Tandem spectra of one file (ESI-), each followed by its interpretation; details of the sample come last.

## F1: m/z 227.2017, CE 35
59.014 [100] (C2H3O2-) | 148.973 [10] | 166.983 [17] | 169.848 [4] | 227.201 [24] (C14H27O2- (precursor))
Result: C14H27O2-; most likely C14H28O2 as [M-H]-. No structure assigned. Likely class: Fatty Acyls. Observed at 14.9 min.
Structure candidates for C14H28O2 [M-H]-, most likely first: Dodecyl acetate, CCCCCCCCCCCCOC(C)=O 0.11 | Myristic acid, CCCCCCCCCCCCCC(=O)O 0.10 | something else 0.79

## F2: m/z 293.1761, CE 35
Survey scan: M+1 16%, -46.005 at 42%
50.038 [23] | 96.969 [27] | 169.825 [26] | 205.123 [27] (C13H17O2-) | 205.135 [20] | 220.146 [40] (C14H20O2-•) | 221.154 [100] (C14H21O2-) | 221.825 [23] | 236.105 [55] (C13H16O4-•)
Result: The ion is C17H25O4-. Observed at 15.0 min.

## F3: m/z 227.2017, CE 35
51.916 [4] | 59.014 [100] (C2H3O2-) | 64.022 [5] | 100.038 [5] | 148.973 [9] | 166.983 [20] | 190.793 [5] | 227.201 [25] (C14H27O2- (precursor))
Result: C14H27O2-; most likely C14H28O2 as [M-H]-. No structure assigned. Likely class: Fatty Acyls. Observed at 15.0 min.
Structure candidates for C14H28O2 [M-H]-, most likely first: Dodecyl acetate, CCCCCCCCCCCCOC(C)=O 0.11 | Myristic acid, CCCCCCCCCCCCCC(=O)O 0.10 | something else 0.79

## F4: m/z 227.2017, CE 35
59.014 [100] (C2H3O2-) | 66.890 [4] | 69.053 [5] | 111.120 [5] | 136.003 [5] | 148.972 [8] | 166.983 [23] | 227.202 [23] (C14H27O2- (precursor))
Result: C14H27O2-; most likely C14H28O2 as [M-H]-. No structure assigned. Likely class: Fatty Acyls. Observed at 15.1 min.
Structure candidates for C14H28O2 [M-H]-, most likely first: Dodecyl acetate, CCCCCCCCCCCCOC(C)=O 0.11 | Myristic acid, CCCCCCCCCCCCCC(=O)O 0.10 | something else 0.79

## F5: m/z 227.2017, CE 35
59.014 [100] (C2H3O2-) | 70.070 [4] | 73.024 [4] | 148.973 [7] | 166.983 [19] | 227.201 [24] (C14H27O2- (precursor))
Result: C14H27O2-; most likely C14H28O2 as [M-H]-. No structure assigned. Likely class: Fatty Acyls. Observed at 15.2 min.
Structure candidates for C14H28O2 [M-H]-, most likely first: Dodecyl acetate, CCCCCCCCCCCCOC(C)=O 0.11 | Myristic acid, CCCCCCCCCCCCCC(=O)O 0.10 | something else 0.79

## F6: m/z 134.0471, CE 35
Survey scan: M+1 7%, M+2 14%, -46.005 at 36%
58.056 [33] | 92.025 [45] (C4H2N3-) | 107.036 [47] (C4H3N4-) | 107.074 [29] | 134.047 [100] (C5H4N5- (precursor))
Result: The ion is C5H4N5-. Observed at 15.2 min.

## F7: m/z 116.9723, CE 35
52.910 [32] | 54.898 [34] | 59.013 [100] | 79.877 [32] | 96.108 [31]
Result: Unknown. Observed at 15.2 min.

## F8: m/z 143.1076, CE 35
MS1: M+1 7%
51.044 [4] | 59.014 [100] (C2H3O2-) | 69.076 [3] | 80.916 [4] | 87.923 [3] | 98.075 [3] | 130.166 [4] | 143.107 [25] (C8H15O2- (precursor))
Result: C8H15O2-; most likely C8H16O2 as [M-H]-. No structure assigned. Observed at 15.2 min.
Structure candidates for C8H16O2 [M-H]-, most likely first: Hexyl acetate, CCCCCCOC(C)=O 0.25 | something else 0.75

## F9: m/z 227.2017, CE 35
59.014 [100] (C2H3O2-) | 148.973 [10] | 163.054 [5] | 166.983 [17] | 166.992 [6] | 213.247 [5] | 227.201 [30] (C14H27O2- (precursor))
Result: C14H27O2-; most likely C14H28O2 as [M-H]-. No structure assigned. Likely class: Fatty Acyls. Observed at 15.3 min.
Structure candidates for C14H28O2 [M-H]-, most likely first: Dodecyl acetate, CCCCCCCCCCCCOC(C)=O 0.11 | Myristic acid, CCCCCCCCCCCCCC(=O)O 0.10 | something else 0.79

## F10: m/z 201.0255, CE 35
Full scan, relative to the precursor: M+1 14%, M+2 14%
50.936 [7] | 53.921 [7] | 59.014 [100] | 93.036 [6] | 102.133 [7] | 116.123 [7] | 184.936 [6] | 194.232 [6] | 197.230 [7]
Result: No confident match or formula. Observed at 15.4 min.

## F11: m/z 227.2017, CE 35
51.035 [4] | 59.014 [100] (C2H3O2-) | 60.887 [5] | 102.869 [4] | 133.934 [5] | 138.952 [4] | 145.992 [4] | 148.972 [10] | 166.983 [22] | 227.201 [22] (C14H27O2- (precursor))
Result: C14H27O2-; most likely C14H28O2 as [M-H]-. No structure assigned. Observed at 15.4 min.
Structure candidates for C14H28O2 [M-H]-, most likely first: Dodecyl acetate, CCCCCCCCCCCCOC(C)=O 0.11 | Myristic acid, CCCCCCCCCCCCCC(=O)O 0.10 | something else 0.79

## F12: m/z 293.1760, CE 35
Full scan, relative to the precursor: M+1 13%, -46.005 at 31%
78.074 [21] | 82.966 [19] | 96.969 [27] | 220.146 [61] (C14H20O2-•) | 221.154 [100] (C14H21O2-) | 236.105 [58] (C13H16O4-•)
Result: The ion is C17H25O4-. Observed at 15.4 min.

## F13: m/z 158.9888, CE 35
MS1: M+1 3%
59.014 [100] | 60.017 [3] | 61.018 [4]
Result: No confident match or formula. Observed at 15.4 min.

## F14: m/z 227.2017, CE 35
59.014 [100] (C2H3O2-) | 88.080 [4] | 90.962 [4] | 148.972 [8] | 166.983 [18] | 187.777 [4] | 201.921 [4] | 227.201 [21] (C14H27O2- (precursor))
Result: C14H27O2-; most likely C14H28O2 as [M-H]-. No structure assigned. Observed at 15.5 min.
Structure candidates for C14H28O2 [M-H]-, most likely first: Dodecyl acetate, CCCCCCCCCCCCOC(C)=O 0.11 | Myristic acid, CCCCCCCCCCCCCC(=O)O 0.10 | something else 0.79

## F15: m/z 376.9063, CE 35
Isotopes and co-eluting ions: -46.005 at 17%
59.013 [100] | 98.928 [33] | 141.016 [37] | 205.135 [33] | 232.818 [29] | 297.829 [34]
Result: No confident match or formula. Observed at 15.5 min.

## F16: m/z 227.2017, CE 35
59.013 [100] (C2H3O2-) | 82.010 [4] | 98.117 [4] | 148.973 [13] | 166.983 [14] | 183.881 [4] | 211.139 [4] | 227.201 [20] (C14H27O2- (precursor))
Result: C14H27O2-; most likely C14H28O2 as [M-H]-. No structure assigned. Likely class: Fatty Acyls. Observed at 15.5 min.
Structure candidates for C14H28O2 [M-H]-, most likely first: Dodecyl acetate, CCCCCCCCCCCCOC(C)=O 0.11 | Myristic acid, CCCCCCCCCCCCCC(=O)O 0.10 | something else 0.79

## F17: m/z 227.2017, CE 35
59.013 [100] (C2H3O2-) | 75.901 [4] | 148.973 [13] | 166.983 [20] | 171.213 [5] | 227.202 [25] (C14H27O2- (precursor))
Result: C14H27O2-; most likely C14H28O2 as [M-H]-. No structure assigned. Likely class: Fatty Acyls. Observed at 15.7 min.
Structure candidates for C14H28O2 [M-H]-, most likely first: Dodecyl acetate, CCCCCCCCCCCCOC(C)=O 0.11 | Myristic acid, CCCCCCCCCCCCCC(=O)O 0.10 | something else 0.79

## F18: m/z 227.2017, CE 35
59.014 [100] (C2H3O2-) | 71.977 [5] | 81.094 [5] | 104.104 [6] | 105.142 [5] | 148.025 [6] | 148.973 [9] | 166.984 [24] | 227.201 [26] (C14H27O2- (precursor))
Result: C14H27O2-; most likely C14H28O2 as [M-H]-. No structure assigned. Likely class: Fatty Acyls. Observed at 15.8 min.
Structure candidates for C14H28O2 [M-H]-, most likely first: Dodecyl acetate, CCCCCCCCCCCCOC(C)=O 0.11 | Myristic acid, CCCCCCCCCCCCCC(=O)O 0.10 | something else 0.79

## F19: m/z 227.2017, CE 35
59.014 [100] (C2H3O2-) | 148.973 [13] | 161.989 [5] | 166.983 [15] | 208.835 [5] | 213.269 [5] | 227.201 [30] (C14H27O2- (precursor))
Result: C14H27O2-; most likely C14H28O2 as [M-H]-. No structure assigned. Likely class: Fatty Acyls. Observed at 15.9 min.
Structure candidates for C14H28O2 [M-H]-, most likely first: Dodecyl acetate, CCCCCCCCCCCCOC(C)=O 0.11 | Myristic acid, CCCCCCCCCCCCCC(=O)O 0.10 | something else 0.79

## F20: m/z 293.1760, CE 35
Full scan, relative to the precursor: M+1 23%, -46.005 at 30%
66.054 [23] | 107.142 [21] | 109.963 [23] | 135.111 [22] | 149.810 [25] | 220.147 [33] (C14H20O2-•) | 221.154 [100] (C14H21O2-) | 236.105 [58] (C13H16O4-•) | 263.255 [26] | 285.322 [25]
Result: The ion is C17H25O4-. Observed at 15.9 min.

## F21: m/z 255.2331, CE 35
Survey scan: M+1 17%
59.014 [100] (C2H3O2-) | 64.094 [3] | 68.084 [3] | 98.986 [3] | 156.990 [4] | 194.215 [3] | 197.169 [3] | 255.233 [69] (C16H31O2- (precursor))
Result: The ion is C16H31O2-. Observed at 15.9 min.
Structure candidates for C16H32O2 [M-H]-, most likely first: Tetradecyl acetate, CCCCCCCCCCCCCCOC(C)=O 0.14 | tetradecan-2-yl acetate, CCCCCCCCCCCCC(C)OC(C)=O 0.03 | tetradecan-5-yl acetate, CCCCCCCCCC(CCCC)OC(C)=O 0.03 | something else 0.80

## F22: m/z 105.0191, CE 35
59.013 [100] (C2H3O2-)
Result: The ion is C3H5O4-. Observed at 15.9 min.

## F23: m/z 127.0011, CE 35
59.013 [100] (C2H3O2-) | 81.946 [20] | 99.950 [19] | 114.148 [18]
Result: The ion is C3H4NaO4-. This ion alone may not settle the call. Observed at 15.9 min.

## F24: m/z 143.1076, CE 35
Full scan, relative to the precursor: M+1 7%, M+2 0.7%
59.013 [100] (C2H3O2-) | 66.045 [4] | 80.916 [5] | 110.014 [4] | 129.054 [3] | 133.021 [3] | 143.107 [28] (C8H15O2- (precursor))
Result: C8H15O2-; most likely C8H16O2 as [M-H]-. No structure assigned. Observed at 15.9 min.
Structure candidates for C8H16O2 [M-H]-, most likely first: Hexyl acetate, CCCCCCOC(C)=O 0.25 | something else 0.75

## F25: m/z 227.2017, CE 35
59.013 [100] (C2H3O2-) | 148.973 [9] | 166.983 [24] | 224.904 [4] | 227.201 [17] (C14H27O2- (precursor))
Result: C14H27O2-; most likely C14H28O2 as [M-H]-. No structure assigned. Likely class: Fatty Acyls. Observed at 15.9 min.
Structure candidates for C14H28O2 [M-H]-, most likely first: Dodecyl acetate, CCCCCCCCCCCCOC(C)=O 0.11 | Myristic acid, CCCCCCCCCCCCCC(=O)O 0.10 | something else 0.79

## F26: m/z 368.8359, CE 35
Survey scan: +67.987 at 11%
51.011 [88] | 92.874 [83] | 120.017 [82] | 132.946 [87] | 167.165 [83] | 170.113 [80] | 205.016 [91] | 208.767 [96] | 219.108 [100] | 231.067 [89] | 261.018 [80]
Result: No annotation. Observed at 16.0 min.

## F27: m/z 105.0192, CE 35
59.013 [100] (C2H3O2-)
Result: The ion is C3H5O4-. Observed at 16.0 min.

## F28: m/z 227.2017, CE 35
59.014 [100] (C2H3O2-) | 88.908 [6] | 118.880 [5] | 128.016 [5] | 133.062 [5] | 148.972 [8] | 166.983 [18] | 203.163 [5] | 221.106 [6] | 227.201 [25] (C14H27O2- (precursor))
Result: C14H27O2-; most likely C14H28O2 as [M-H]-. No structure assigned. Likely class: Fatty Acyls. Observed at 16.1 min.
Structure candidates for C14H28O2 [M-H]-, most likely first: Dodecyl acetate, CCCCCCCCCCCCOC(C)=O 0.11 | Myristic acid, CCCCCCCCCCCCCC(=O)O 0.10 | something else 0.79

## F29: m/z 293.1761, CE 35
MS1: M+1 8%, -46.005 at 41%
96.969 [23] | 220.147 [45] (C14H20O2-•) | 221.154 [100] (C14H21O2-) | 236.105 [61] (C13H16O4-•) | 265.723 [18]
Result: The ion is C17H25O4-. Observed at 16.1 min.

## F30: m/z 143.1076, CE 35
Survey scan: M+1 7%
53.060 [3] | 59.013 [100] (C2H3O2-) | 80.916 [5] | 122.876 [3] | 124.124 [3] | 134.909 [4] | 143.107 [27] (C8H15O2- (precursor))
Result: C8H15O2-; most likely C8H16O2 as [M-H]-. No structure assigned. Observed at 16.2 min.
Structure candidates for C8H16O2 [M-H]-, most likely first: Hexyl acetate, CCCCCCOC(C)=O 0.25 | something else 0.75

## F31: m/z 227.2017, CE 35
59.014 [100] (C2H3O2-) | 62.033 [4] | 66.021 [4] | 67.006 [4] | 68.965 [4] | 70.077 [4] | 139.111 [4] | 148.973 [11] | 166.983 [22] | 227.201 [21] (C14H27O2- (precursor))
Result: C14H27O2-; most likely C14H28O2 as [M-H]-. No structure assigned. Likely class: Fatty Acyls. Observed at 16.2 min.
Structure candidates for C14H28O2 [M-H]-, most likely first: Dodecyl acetate, CCCCCCCCCCCCOC(C)=O 0.11 | Myristic acid, CCCCCCCCCCCCCC(=O)O 0.10 | something else 0.79

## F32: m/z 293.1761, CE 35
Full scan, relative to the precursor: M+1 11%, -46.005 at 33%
96.969 [55] | 110.975 [23] | 111.998 [20] | 220.146 [72] (C14H20O2-•) | 221.154 [100] (C14H21O2-) | 236.104 [48] (C13H16O4-•)
Result: The ion is C17H25O4-. Observed at 16.2 min.

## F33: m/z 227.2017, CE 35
59.013 [100] (C2H3O2-) | 78.958 [4] | 120.941 [4] | 148.026 [5] | 148.972 [13] | 166.983 [17] | 179.073 [5] | 227.202 [23] (C14H27O2- (precursor))
Result: C14H27O2-; most likely C14H28O2 as [M-H]-. No structure assigned. Likely class: Fatty Acyls. Observed at 16.3 min.
Structure candidates for C14H28O2 [M-H]-, most likely first: Dodecyl acetate, CCCCCCCCCCCCOC(C)=O 0.11 | Myristic acid, CCCCCCCCCCCCCC(=O)O 0.10 | something else 0.79

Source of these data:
Species: Vibrio cholerae
Mass spectrometer: Thermo Fusion Orbitrap
Study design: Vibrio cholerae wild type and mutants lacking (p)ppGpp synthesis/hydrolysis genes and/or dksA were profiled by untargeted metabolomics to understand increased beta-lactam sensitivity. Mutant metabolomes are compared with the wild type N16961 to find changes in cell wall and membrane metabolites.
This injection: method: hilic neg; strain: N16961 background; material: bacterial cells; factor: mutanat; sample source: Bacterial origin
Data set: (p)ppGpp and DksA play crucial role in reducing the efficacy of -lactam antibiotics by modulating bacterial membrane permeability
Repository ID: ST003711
